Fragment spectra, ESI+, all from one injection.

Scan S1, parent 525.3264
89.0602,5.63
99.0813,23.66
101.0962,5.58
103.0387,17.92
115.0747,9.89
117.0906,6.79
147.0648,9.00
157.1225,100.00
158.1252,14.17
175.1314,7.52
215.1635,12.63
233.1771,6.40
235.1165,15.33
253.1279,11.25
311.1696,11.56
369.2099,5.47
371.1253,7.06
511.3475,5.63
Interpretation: Likely formula C25H48O11 ([M+H]+, ion C25H49O11+). Estimated probability 0.95. Retention time: 281 s.
Peak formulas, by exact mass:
- m/z 89.0602 C4H9O2+
- m/z 99.0813 C6H11O+
- m/z 101.0962 C6H13O+
- m/z 103.0387 C4H7O3+
- m/z 115.0747 C6H11O2+
- m/z 117.0906 C6H13O2+
- m/z 147.0648 C6H11O4+
- m/z 157.1225 C9H17O2+
- m/z 175.1314 C9H19O3+
- m/z 215.1635 C12H23O3+
- m/z 235.1165 C10H19O6+
- m/z 253.1279 C10H21O7+
- m/z 311.1696 C13H27O8+
- m/z 369.2099 C16H33O9+

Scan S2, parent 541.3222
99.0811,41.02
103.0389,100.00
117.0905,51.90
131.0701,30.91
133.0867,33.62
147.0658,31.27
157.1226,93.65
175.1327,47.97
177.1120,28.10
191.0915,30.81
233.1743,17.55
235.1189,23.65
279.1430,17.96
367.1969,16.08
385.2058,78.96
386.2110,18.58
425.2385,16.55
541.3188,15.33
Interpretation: Likely formula C25H48O12 ([M+H]+, ion C25H49O12+). Estimated probability 0.94. Retention time: 247 s.
Peak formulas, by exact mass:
- m/z 99.0811 C6H11O+
- m/z 103.0389 C4H7O3+
- m/z 117.0905 C6H13O2+
- m/z 131.0701 C6H11O3+
- m/z 133.0867 C6H13O3+
- m/z 147.0658 C6H11O4+
- m/z 157.1226 C9H17O2+
- m/z 175.1327 C9H19O3+
- m/z 177.1120 C8H17O4+
- m/z 191.0915 C8H15O5+
- m/z 233.1743 C12H25O4+
- m/z 235.1189 C10H19O6+
- m/z 279.1430 C12H23O7+
- m/z 367.1969 C16H31O9+
- m/z 385.2058 C16H33O10+
- m/z 425.2385 C19H37O10+
- m/z 541.3188 precursor

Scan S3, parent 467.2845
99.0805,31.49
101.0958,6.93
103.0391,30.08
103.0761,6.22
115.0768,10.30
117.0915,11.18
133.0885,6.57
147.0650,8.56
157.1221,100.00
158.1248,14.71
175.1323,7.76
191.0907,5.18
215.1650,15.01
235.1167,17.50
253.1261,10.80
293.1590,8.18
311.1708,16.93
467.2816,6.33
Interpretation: Likely formula C22H42O10 ([M+H]+, ion C22H43O10+). Class: Carboxylic acids and derivatives. Estimated probability 0.95. Retention time: 259 s.
Peak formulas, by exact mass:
- m/z 99.0805 C6H11O+
- m/z 101.0958 C6H13O+
- m/z 103.0391 C4H7O3+
- m/z 103.0761 C5H11O2+
- m/z 117.0915 C6H13O2+
- m/z 147.0650 C6H11O4+
- m/z 157.1221 C9H17O2+
- m/z 175.1323 C9H19O3+
- m/z 191.0907 C8H15O5+
- m/z 215.1650 C12H23O3+
- m/z 235.1167 C10H19O6+
- m/z 253.1261 C10H21O7+
- m/z 293.1590 C13H25O7+
- m/z 311.1708 C13H27O8+
- m/z 467.2816 precursor

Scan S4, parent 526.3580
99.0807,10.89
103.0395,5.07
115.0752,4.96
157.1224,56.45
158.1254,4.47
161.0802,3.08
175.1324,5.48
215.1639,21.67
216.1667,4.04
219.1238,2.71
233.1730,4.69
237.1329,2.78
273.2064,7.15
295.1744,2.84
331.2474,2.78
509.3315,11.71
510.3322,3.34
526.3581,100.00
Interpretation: Likely formula C25H48O10 ([M+NH4]+, ion C25H52NO10+). Estimated probability 0.99. Retention time: 314 s.
Peak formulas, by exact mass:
- m/z 99.0807 C6H11O+
- m/z 103.0395 C4H7O3+
- m/z 115.0752 C6H11O2+
- m/z 157.1224 C9H17O2+
- m/z 161.0802 C7H13O4+
- m/z 175.1324 C9H19O3+
- m/z 215.1639 C12H23O3+
- m/z 219.1238 C10H19O5+
- m/z 233.1730 C12H25O4+
- m/z 237.1329 C10H21O6+
- m/z 273.2064 C15H29O4+
- m/z 295.1744 C13H27O7+
- m/z 331.2474 C18H35O5+
- m/z 509.3315 C25H49O10+ loss of NH3
- m/z 526.3581 precursor

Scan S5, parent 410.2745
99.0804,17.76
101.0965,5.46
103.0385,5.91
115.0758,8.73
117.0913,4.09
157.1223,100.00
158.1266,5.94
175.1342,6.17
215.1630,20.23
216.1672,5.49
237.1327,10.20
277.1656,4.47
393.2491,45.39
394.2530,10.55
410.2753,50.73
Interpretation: Likely formula C19H36O8 ([M+NH4]+, ion C19H40NO8+). Class: Carboxylic acids and derivatives. Estimated probability 0.98. Retention time: 271 s.
Peak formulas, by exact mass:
- m/z 99.0804 C6H11O+
- m/z 101.0965 C6H13O+
- m/z 103.0385 C4H7O3+
- m/z 115.0758 C6H11O2+
- m/z 117.0913 C6H13O2+
- m/z 157.1223 C9H17O2+
- m/z 215.1630 C12H23O3+
- m/z 237.1327 C10H21O6+
- m/z 277.1656 C13H25O6+
- m/z 393.2491 C19H37O8+ loss of NH3
- m/z 410.2753 precursor

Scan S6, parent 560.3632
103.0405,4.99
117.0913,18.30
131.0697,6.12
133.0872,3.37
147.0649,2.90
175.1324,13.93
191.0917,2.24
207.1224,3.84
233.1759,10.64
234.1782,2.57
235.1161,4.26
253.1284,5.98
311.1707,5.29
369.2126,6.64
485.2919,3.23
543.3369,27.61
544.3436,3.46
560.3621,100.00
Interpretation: Likely formula C25H50O12 ([M+NH4]+, ion C25H54NO12+). Estimated probability 0.96. Retention time: 236 s.
Peak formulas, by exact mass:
- m/z 117.0913 C6H13O2+
- m/z 131.0697 C6H11O3+
- m/z 147.0649 C6H11O4+
- m/z 175.1324 C9H19O3+
- m/z 191.0917 C8H15O5+
- m/z 207.1224 C9H19O5+
- m/z 233.1759 C12H25O4+
- m/z 235.1161 C10H19O6+
- m/z 253.1284 C10H21O7+
- m/z 311.1707 C13H27O8+
- m/z 369.2126 C16H33O9+
- m/z 485.2919 C22H45O11+ loss of C3H9NO
- m/z 543.3369 C25H51O12+ loss of NH3
- m/z 560.3621 precursor

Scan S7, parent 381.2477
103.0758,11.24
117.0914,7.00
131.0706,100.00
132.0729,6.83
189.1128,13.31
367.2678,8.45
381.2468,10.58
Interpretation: Likely formula C18H36O8 ([M+H]+, ion C18H37O8+). Estimated probability 0.97. Retention time: 235 s.
Peak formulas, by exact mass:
- m/z 103.0758 C5H11O2+
- m/z 117.0914 C6H13O2+
- m/z 131.0706 C6H11O3+
- m/z 189.1128 C9H17O4+
- m/z 381.2468 precursor
Ranked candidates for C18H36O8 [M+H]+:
- CC(O)COC(C)COC(C)COC(C)COC(C)COC(C)C(=O)O (in silico) 15%
- CC(O)COC(C)COC(C)COC(C)C(=O)OC(C)COC(C)CO 9%
- CC(O)COC(C)COC(C)COC(C)COC(C)COCCC(=O)O 4%
- none of these 72%

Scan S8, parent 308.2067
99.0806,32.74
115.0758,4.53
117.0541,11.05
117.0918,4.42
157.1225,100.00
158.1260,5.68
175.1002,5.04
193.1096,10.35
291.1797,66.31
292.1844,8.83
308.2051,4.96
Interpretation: Composition C14H30NO6+; not identified further. Estimated probability 0.99. Retention time: 242 s.
Peak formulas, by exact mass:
- m/z 99.0806 C6H11O+
- m/z 115.0758 C6H11O2+
- m/z 117.0541 C5H9O3+
- m/z 117.0918 C6H13O2+
- m/z 157.1225 C9H17O2+
- m/z 193.1096 C11H15NO2+•
- m/z 291.1797 C14H27O6+ loss of NH3
- m/z 308.2051 precursor

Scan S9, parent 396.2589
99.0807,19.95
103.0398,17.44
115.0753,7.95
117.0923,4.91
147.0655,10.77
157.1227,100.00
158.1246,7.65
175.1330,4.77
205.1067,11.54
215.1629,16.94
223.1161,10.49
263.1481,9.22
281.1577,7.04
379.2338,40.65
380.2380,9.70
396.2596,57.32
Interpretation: Likely formula C18H34O8 ([M+NH4]+, ion C18H38NO8+). Estimated probability 0.98. Retention time: 249 s.
Peak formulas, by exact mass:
- m/z 99.0807 C6H11O+
- m/z 103.0398 C4H7O3+
- m/z 115.0753 C6H11O2+
- m/z 147.0655 C6H11O4+
- m/z 157.1227 C9H17O2+
- m/z 175.1330 C9H19O3+
- m/z 205.1067 C9H17O5+
- m/z 215.1629 C12H23O3+
- m/z 223.1161 C9H19O6+
- m/z 263.1481 C12H23O6+
- m/z 281.1577 C12H25O7+
- m/z 379.2338 C18H35O8+ loss of NH3
- m/z 396.2596 precursor

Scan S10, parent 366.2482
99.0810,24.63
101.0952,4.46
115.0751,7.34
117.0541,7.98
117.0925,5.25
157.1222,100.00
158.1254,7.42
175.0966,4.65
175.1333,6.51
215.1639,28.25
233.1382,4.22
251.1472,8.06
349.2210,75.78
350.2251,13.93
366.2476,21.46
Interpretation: Likely formula C17H32O7 ([M+NH4]+, ion C17H36NO7+). Estimated probability 0.96. Retention time: 269 s.
Peak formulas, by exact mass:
- m/z 99.0810 C6H11O+
- m/z 101.0952 C6H13O+
- m/z 115.0751 C6H11O2+
- m/z 117.0541 C5H9O3+
- m/z 157.1222 C9H17O2+
- m/z 175.0966 C8H15O4+
- m/z 175.1333 C9H19O3+
- m/z 215.1639 C12H23O3+
- m/z 233.1382 C11H21O5+
- m/z 251.1472 C11H23O6+
- m/z 349.2210 C17H33O7+ loss of NH3
- m/z 366.2476 precursor

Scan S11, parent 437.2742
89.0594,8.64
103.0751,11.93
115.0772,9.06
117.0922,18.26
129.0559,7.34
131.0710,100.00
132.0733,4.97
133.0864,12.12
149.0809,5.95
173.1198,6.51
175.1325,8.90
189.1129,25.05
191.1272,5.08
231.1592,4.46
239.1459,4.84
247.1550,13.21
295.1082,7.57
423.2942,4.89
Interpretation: Composition C21H41O9+; not identified further. Estimated probability 0.93. Retention time: 263 s.
Peak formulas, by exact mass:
- m/z 89.0594 C4H9O2+
- m/z 103.0751 C5H11O2+
- m/z 131.0710 C6H11O3+
- m/z 133.0864 C6H13O3+
- m/z 149.0809 C6H13O4+
- m/z 175.1325 C9H19O3+
- m/z 189.1129 C9H17O4+
- m/z 191.1272 C9H19O4+
- m/z 231.1592 C12H23O4+
- m/z 247.1550 C12H23O5+

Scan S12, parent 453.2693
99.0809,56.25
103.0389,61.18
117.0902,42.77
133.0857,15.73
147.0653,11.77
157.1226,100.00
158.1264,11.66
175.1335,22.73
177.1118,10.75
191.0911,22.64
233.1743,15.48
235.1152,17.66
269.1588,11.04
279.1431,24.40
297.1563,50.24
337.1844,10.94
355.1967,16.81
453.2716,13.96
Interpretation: Composition C21H41O10+; not identified further. Estimated probability 0.97. Retention time: 239 s.
Peak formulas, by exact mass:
- m/z 99.0809 C6H11O+
- m/z 103.0389 C4H7O3+
- m/z 117.0902 C6H13O2+
- m/z 133.0857 C6H13O3+
- m/z 147.0653 C6H11O4+
- m/z 157.1226 C9H17O2+
- m/z 175.1335 C9H19O3+
- m/z 177.1118 C8H17O4+
- m/z 191.0911 C8H15O5+
- m/z 233.1743 C12H25O4+
- m/z 269.1588 C11H25O7+
- m/z 279.1431 C12H23O7+
- m/z 297.1563 C12H25O8+
- m/z 337.1844 C15H29O8+
- m/z 355.1967 C15H31O9+ loss of C6H10O
- m/z 453.2716 precursor

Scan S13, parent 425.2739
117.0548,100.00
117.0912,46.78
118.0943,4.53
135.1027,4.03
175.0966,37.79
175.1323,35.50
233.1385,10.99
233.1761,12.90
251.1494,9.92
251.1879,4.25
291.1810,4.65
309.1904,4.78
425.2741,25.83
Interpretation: Likely formula C20H40O9 ([M+H]+, ion C20H41O9+). Estimated probability 0.96. Retention time: 240 s.
Peak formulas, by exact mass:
- m/z 117.0548 C5H9O3+
- m/z 117.0912 C6H13O2+
- m/z 135.1027 C6H15O3+
- m/z 175.0966 C8H15O4+
- m/z 175.1323 C9H19O3+
- m/z 233.1385 C11H21O5+
- m/z 233.1761 C12H25O4+
- m/z 251.1494 C11H23O6+
- m/z 291.1810 C14H27O6+
- m/z 309.1904 C14H29O7+
- m/z 425.2741 precursor
Ranked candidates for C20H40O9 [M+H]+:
- CC(O)COC(C)COC(C)COC(C)COC(C)COC(C)COCC(=O)O (in silico) 14%
- CC(CO)OCC(C)OCC(C)OCC(C)OCC(C)OCC(C)OCC(=O)O (in silico) 3%
- none of these 83%

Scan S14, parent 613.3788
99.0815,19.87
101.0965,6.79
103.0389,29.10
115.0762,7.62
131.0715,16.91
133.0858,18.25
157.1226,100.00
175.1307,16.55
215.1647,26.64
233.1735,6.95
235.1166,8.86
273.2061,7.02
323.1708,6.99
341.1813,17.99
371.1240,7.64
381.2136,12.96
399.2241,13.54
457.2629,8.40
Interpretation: Likely formula C29H56O13 ([M+H]+, ion C29H57O13+). Class: Carboxylic acids and derivatives. Estimated probability 0.96. Retention time: 286 s.
Peak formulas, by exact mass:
- m/z 99.0815 C6H11O+
- m/z 101.0965 C6H13O+
- m/z 103.0389 C4H7O3+
- m/z 115.0762 C6H11O2+
- m/z 133.0858 C6H13O3+
- m/z 157.1226 C9H17O2+
- m/z 215.1647 C12H23O3+
- m/z 233.1735 C12H25O4+
- m/z 235.1166 C10H19O6+
- m/z 273.2061 C15H29O4+
- m/z 323.1708 C14H27O8+
- m/z 341.1813 C14H29O9+
- m/z 381.2136 C17H33O9+
- m/z 399.2241 C17H35O10+
- m/z 457.2629 C20H41O11+

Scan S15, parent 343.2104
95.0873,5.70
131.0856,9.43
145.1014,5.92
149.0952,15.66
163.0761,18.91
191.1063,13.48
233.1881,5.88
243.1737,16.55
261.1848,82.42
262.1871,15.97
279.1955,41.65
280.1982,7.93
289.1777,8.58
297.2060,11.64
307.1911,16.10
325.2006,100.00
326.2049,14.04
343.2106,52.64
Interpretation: Composition C18H31O6+; not identified further. Estimated probability 0.96. Retention time: 278 s.
Peak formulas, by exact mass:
- m/z 131.0856 C10H11+
- m/z 145.1014 C11H13+
- m/z 149.0952 C10H13O+
- m/z 163.0761 C10H11O2+
- m/z 233.1881 C16H25O+
- m/z 243.1737 C17H23O+
- m/z 261.1848 C17H25O2+ loss of CH6O4
- m/z 279.1955 C17H27O3+ loss of CH2O2 + H2O
- m/z 289.1777 C18H25O3+ loss of 3 H2O
- m/z 297.2060 C17H29O4+ loss of CH2O2
- m/z 307.1911 C18H27O4+ loss of 2 H2O
- m/z 325.2006 C18H29O5+ loss of H2O
- m/z 343.2106 precursor

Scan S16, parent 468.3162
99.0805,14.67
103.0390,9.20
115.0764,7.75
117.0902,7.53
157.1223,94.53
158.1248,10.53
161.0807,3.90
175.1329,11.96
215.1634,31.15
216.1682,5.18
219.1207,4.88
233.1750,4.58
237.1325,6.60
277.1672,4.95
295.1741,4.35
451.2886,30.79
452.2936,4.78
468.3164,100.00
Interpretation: Likely formula C22H42O9 ([M+NH4]+, ion C22H46NO9+). Estimated probability 0.97. Retention time: 292 s.
Peak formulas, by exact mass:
- m/z 99.0805 C6H11O+
- m/z 103.0390 C4H7O3+
- m/z 115.0764 C6H11O2+
- m/z 117.0902 C6H13O2+
- m/z 157.1223 C9H17O2+
- m/z 161.0807 C7H13O4+
- m/z 175.1329 C9H19O3+
- m/z 215.1634 C12H23O3+
- m/z 233.1750 C12H25O4+
- m/z 237.1325 C10H21O6+
- m/z 295.1741 C13H27O7+
- m/z 451.2886 C22H43O9+ loss of NH3
- m/z 468.3164 precursor

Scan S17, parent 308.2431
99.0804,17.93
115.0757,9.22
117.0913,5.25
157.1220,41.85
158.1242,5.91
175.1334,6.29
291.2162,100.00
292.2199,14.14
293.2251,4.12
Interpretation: Likely formula C15H30O5 ([M+NH4]+, ion C15H34NO5+). Estimated probability 0.92. Retention time: 265 s.
Peak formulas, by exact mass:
- m/z 99.0804 C6H11O+
- m/z 115.0757 C6H11O2+
- m/z 117.0913 C6H13O2+
- m/z 157.1220 C9H17O2+
- m/z 175.1334 C9H19O3+
- m/z 291.2162 C15H31O5+ loss of NH3
Ranked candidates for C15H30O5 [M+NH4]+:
- C=CCOCC(C)OCC(C)OCC(C)OCC(C)O 14%
- none of these 86%

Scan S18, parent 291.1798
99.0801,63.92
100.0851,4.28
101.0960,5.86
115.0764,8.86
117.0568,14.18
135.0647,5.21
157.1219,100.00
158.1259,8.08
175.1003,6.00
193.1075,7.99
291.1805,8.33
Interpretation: Composition C14H27O6+; not identified further. Estimated probability 0.95. Retention time: 241 s.
Peak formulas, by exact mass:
- m/z 99.0801 C6H11O+
- m/z 101.0960 C6H13O+
- m/z 115.0764 C6H11O2+
- m/z 135.0647 C5H11O4+
- m/z 157.1219 C9H17O2+
- m/z 193.1075 C8H17O5+ loss of C6H10O
- m/z 291.1805 precursor

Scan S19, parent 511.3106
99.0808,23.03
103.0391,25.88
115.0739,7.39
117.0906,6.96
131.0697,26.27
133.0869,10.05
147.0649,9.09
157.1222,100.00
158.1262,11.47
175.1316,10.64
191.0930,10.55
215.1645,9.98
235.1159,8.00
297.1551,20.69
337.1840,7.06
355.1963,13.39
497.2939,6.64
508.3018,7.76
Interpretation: Likely formula C24H46O11 ([M+H]+, ion C24H47O11+). Estimated probability 0.90. Retention time: 262 s.
Peak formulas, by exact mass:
- m/z 99.0808 C6H11O+
- m/z 103.0391 C4H7O3+
- m/z 117.0906 C6H13O2+
- m/z 131.0697 C6H11O3+
- m/z 133.0869 C6H13O3+
- m/z 147.0649 C6H11O4+
- m/z 157.1222 C9H17O2+
- m/z 175.1316 C9H19O3+
- m/z 215.1645 C12H23O3+
- m/z 235.1159 C10H19O6+
- m/z 297.1551 C12H25O8+
- m/z 337.1840 C15H29O8+
- m/z 355.1963 C15H31O9+
- m/z 497.2939 C23H45O11+ loss of CH2

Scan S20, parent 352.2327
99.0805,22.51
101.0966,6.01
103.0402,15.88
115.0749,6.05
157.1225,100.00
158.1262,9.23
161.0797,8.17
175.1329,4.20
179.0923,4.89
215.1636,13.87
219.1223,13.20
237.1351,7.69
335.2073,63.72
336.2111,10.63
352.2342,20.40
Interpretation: Likely formula C16H30O7 ([M+NH4]+, ion C16H34NO7+). Estimated probability 0.98. Retention time: 244 s.
Peak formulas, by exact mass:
- m/z 99.0805 C6H11O+
- m/z 101.0966 C6H13O+
- m/z 115.0749 C6H11O2+
- m/z 157.1225 C9H17O2+
- m/z 161.0797 C7H13O4+
- m/z 175.1329 C9H19O3+
- m/z 179.0923 C7H15O5+
- m/z 215.1636 C12H23O3+
- m/z 219.1223 C10H19O5+
- m/z 335.2073 C16H31O7+ loss of NH3
- m/z 352.2342 precursor

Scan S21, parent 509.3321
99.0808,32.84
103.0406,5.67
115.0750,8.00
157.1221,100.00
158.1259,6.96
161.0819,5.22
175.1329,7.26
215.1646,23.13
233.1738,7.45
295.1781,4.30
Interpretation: Likely formula C25H48O10 ([M+H]+, ion C25H49O10+). Estimated probability 0.95. Retention time: 315 s.
Peak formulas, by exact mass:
- m/z 99.0808 C6H11O+
- m/z 115.0750 C6H11O2+
- m/z 157.1221 C9H17O2+
- m/z 161.0819 C7H13O4+
- m/z 175.1329 C9H19O3+
- m/z 215.1646 C12H23O3+
- m/z 233.1738 C12H25O4+

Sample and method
Mass spectrometer: maXis
Run type: blank
Data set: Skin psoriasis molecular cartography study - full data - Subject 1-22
